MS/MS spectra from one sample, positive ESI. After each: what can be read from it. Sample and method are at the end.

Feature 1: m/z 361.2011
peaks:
  - {Mz: 59.049, y: 0.06, ann: "C3H7O+"}
  - {Mz: 73.028, y: 0.17, ann: "C3H5O2+"}
  - {Mz: 80.055, y: 0.14}
  - {Mz: 87.044, y: 0.07, ann: "C4H7O2+"}
  - {Mz: 89.060, y: 0.28}
  - {Mz: 102.068, y: 0.09}
  - {Mz: 124.081, y: 0.06}
  - {Mz: 133.086, y: 0.13}
  - {Mz: 241.122, y: 0.05, ann: "C16H17O2+"}
  - {Mz: 255.138, y: 0.06, ann: "C17H19O2+"}
  - {Mz: 325.180, y: 0.05, ann: "C21H25O3+ (2 H2O lost)"}
  - {Mz: 343.153, y: 0.10}
  - {Mz: 343.190, y: 0.06, ann: "C21H27O4+ (H2O lost)"}
  - {Mz: 361.200, y: 1.00, ann: "C21H29O5+ precursor"}
Call: Ion C21H29O5+, likely [M+H]+ of C21H28O5; structure open. RT = 15.0 min.
Structure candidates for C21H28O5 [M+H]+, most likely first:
Cortisone, CC12CCC(=O)C=C1CCC1C2C(=O)CC2(C)C1CCC2(O)C(=O)CO 0.27
COC1C=C(CCC2(C)C(C)CC3OC(=O)C4=CCCC2C43C)C(=O)O1 0.06
15-Methoxymkapwanin, COC1C=C(CCC2(C)C(C)CCC34COC(=O)C3=CCCC42)C(=O)O1 0.06
not listed 0.61

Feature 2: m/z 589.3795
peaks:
  - {Mz: 59.049, y: 0.05, ann: "C3H7O+"}
  - {Mz: 73.029, y: 0.01}
  - {Mz: 73.065, y: 0.03}
  - {Mz: 85.065, y: 0.02}
  - {Mz: 87.044, y: 0.26, ann: "C4H7O2+"}
  - {Mz: 89.060, y: 1.00, ann: "C4H9O2+"}
  - {Mz: 103.075, y: 0.01}
  - {Mz: 107.070, y: 0.02}
  - {Mz: 117.091, y: 0.02}
  - {Mz: 129.091, y: 0.01}
  - {Mz: 131.070, y: 0.04, ann: "C6H11O3+"}
  - {Mz: 133.086, y: 0.34, ann: "C6H13O3+"}
  - {Mz: 175.097, y: 0.01}
  - {Mz: 177.112, y: 0.03}
Call: Composition C27H57O13+; not identified further. Likely class: Organooxygen compounds. RT = 14.8 min

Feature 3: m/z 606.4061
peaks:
  - {Mz: 59.049, y: 0.05, ann: "C3H7O+"}
  - {Mz: 73.028, y: 0.01}
  - {Mz: 73.065, y: 0.03}
  - {Mz: 85.065, y: 0.02}
  - {Mz: 87.044, y: 0.24, ann: "C4H7O2+"}
  - {Mz: 89.060, y: 1.00, ann: "C4H9O2+"}
  - {Mz: 107.070, y: 0.01}
  - {Mz: 117.091, y: 0.02}
  - {Mz: 129.091, y: 0.02}
  - {Mz: 131.070, y: 0.05, ann: "C6H11O3+"}
  - {Mz: 133.086, y: 0.42, ann: "C6H13O3+"}
  - {Mz: 175.097, y: 0.02}
  - {Mz: 177.112, y: 0.05, ann: "C8H17O4+"}
Call: Ion C27H60NO13+, likely [M+NH4]+ of C27H56O13; structure open. RT = 14.9 min

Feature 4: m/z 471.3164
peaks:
  - {Mz: 59.049, y: 0.39, ann: "C3H7O+"}
  - {Mz: 73.029, y: 0.01}
  - {Mz: 85.065, y: 0.02}
  - {Mz: 87.044, y: 0.10, ann: "C4H7O2+"}
  - {Mz: 87.081, y: 0.01}
  - {Mz: 89.060, y: 1.00, ann: "C4H9O2+"}
  - {Mz: 101.060, y: 0.06, ann: "C5H9O2+"}
  - {Mz: 103.076, y: 0.21, ann: "C5H11O2+"}
  - {Mz: 117.091, y: 0.01}
  - {Mz: 129.091, y: 0.02}
  - {Mz: 131.070, y: 0.02}
  - {Mz: 133.086, y: 0.39, ann: "C6H13O3+"}
  - {Mz: 147.102, y: 0.12, ann: "C7H15O3+"}
  - {Mz: 177.113, y: 0.02}
Call: Composition C22H47O10+; not identified further. Likely class: Organooxygen compounds. RT = 15.0 min

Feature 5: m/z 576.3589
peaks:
  - {Mz: 59.049, y: 0.09, ann: "C3H7O+"}
  - {Mz: 73.065, y: 0.02}
  - {Mz: 87.044, y: 0.14, ann: "C4H7O2+"}
  - {Mz: 89.060, y: 0.35, ann: "C4H9O2+"}
  - {Mz: 103.039, y: 1.00, ann: "C4H7O3+"}
  - {Mz: 103.076, y: 0.04, ann: "C5H11O2+"}
  - {Mz: 117.055, y: 0.04}
  - {Mz: 121.086, y: 0.04}
  - {Mz: 131.070, y: 0.06, ann: "C6H11O3+"}
  - {Mz: 133.086, y: 0.20, ann: "C6H13O3+"}
  - {Mz: 147.065, y: 0.09, ann: "C6H11O4+"}
  - {Mz: 147.102, y: 0.02}
  - {Mz: 163.097, y: 0.03}
  - {Mz: 177.113, y: 0.04}
Call: Ion C25H54NO13+, likely [M+NH4]+ of C25H50O13; structure open. RT = 14.7 min

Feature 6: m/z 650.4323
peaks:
  - {Mz: 59.049, y: 0.04, ann: "C3H7O+"}
  - {Mz: 73.028, y: 0.01}
  - {Mz: 73.065, y: 0.03}
  - {Mz: 85.065, y: 0.02}
  - {Mz: 87.044, y: 0.28, ann: "C4H7O2+"}
  - {Mz: 89.060, y: 1.00, ann: "C4H9O2+"}
  - {Mz: 107.070, y: 0.01}
  - {Mz: 117.091, y: 0.02}
  - {Mz: 129.091, y: 0.02}
  - {Mz: 131.070, y: 0.06, ann: "C6H11O3+"}
  - {Mz: 133.086, y: 0.43, ann: "C6H13O3+"}
  - {Mz: 175.097, y: 0.02}
  - {Mz: 177.112, y: 0.06, ann: "C8H17O4+"}
Call: Ion C29H64NO14+, likely [M+NH4]+ of C29H60O14; structure open. Likely class: Organooxygen compounds. RT = 15.0 min

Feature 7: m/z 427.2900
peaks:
  - {Mz: 57.034, y: 0.02}
  - {Mz: 59.049, y: 0.52, ann: "C3H7O+"}
  - {Mz: 85.065, y: 0.02}
  - {Mz: 87.044, y: 0.07, ann: "C4H7O2+"}
  - {Mz: 87.081, y: 0.02}
  - {Mz: 89.060, y: 1.00, ann: "C4H9O2+"}
  - {Mz: 101.060, y: 0.07, ann: "C5H9O2+"}
  - {Mz: 103.076, y: 0.27, ann: "C5H11O2+"}
  - {Mz: 117.091, y: 0.02}
  - {Mz: 131.070, y: 0.02}
  - {Mz: 133.086, y: 0.22, ann: "C6H13O3+"}
  - {Mz: 147.102, y: 0.14, ann: "C7H15O3+"}
  - {Mz: 177.112, y: 0.04}
  - {Mz: 191.128, y: 0.02}
Call: Ion C20H43O9+, likely [M+H]+ of C20H42O9; structure open. Likely class: Organooxygen compounds. RT = 14.8 min

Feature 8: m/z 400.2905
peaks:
  - {Mz: 57.034, y: 0.01}
  - {Mz: 59.049, y: 0.13, ann: "C3H7O+"}
  - {Mz: 87.044, y: 0.03}
  - {Mz: 89.060, y: 0.55, ann: "C4H9O2+"}
  - {Mz: 103.076, y: 0.04}
  - {Mz: 105.091, y: 0.02}
  - {Mz: 117.091, y: 0.03}
  - {Mz: 129.091, y: 0.01}
  - {Mz: 133.086, y: 1.00, ann: "C6H13O3+"}
  - {Mz: 147.102, y: 0.01}
  - {Mz: 152.071, y: 0.02}
  - {Mz: 191.128, y: 0.06, ann: "C9H19O4+"}
  - {Mz: 207.811, y: 0.01}
  - {Mz: 255.076, y: 0.02}
Call: Ion C18H42NO8+, likely [M+NH4]+ of C18H38O8; structure open. Likely class: Organooxygen compounds. RT = 14.9 min.
Structure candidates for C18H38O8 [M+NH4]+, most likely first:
CC(O)COC(C)COC(C)COC(C)COCCOCCOCCO (in silico) 0.07
CC(CO)OCC(C)OCC(C)OCC(C)OCCOCCOCCO (in silico) 0.06
not listed 0.87

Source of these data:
MS platform: Q Exactive HF
Study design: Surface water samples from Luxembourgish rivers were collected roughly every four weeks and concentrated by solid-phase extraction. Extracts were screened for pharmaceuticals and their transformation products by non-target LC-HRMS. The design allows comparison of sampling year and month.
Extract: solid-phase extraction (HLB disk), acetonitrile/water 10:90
Method: LC-HRMS Q Exactive HF, positive mode
Material: river surface water
Setting: river, Luxembourg monitoring
Data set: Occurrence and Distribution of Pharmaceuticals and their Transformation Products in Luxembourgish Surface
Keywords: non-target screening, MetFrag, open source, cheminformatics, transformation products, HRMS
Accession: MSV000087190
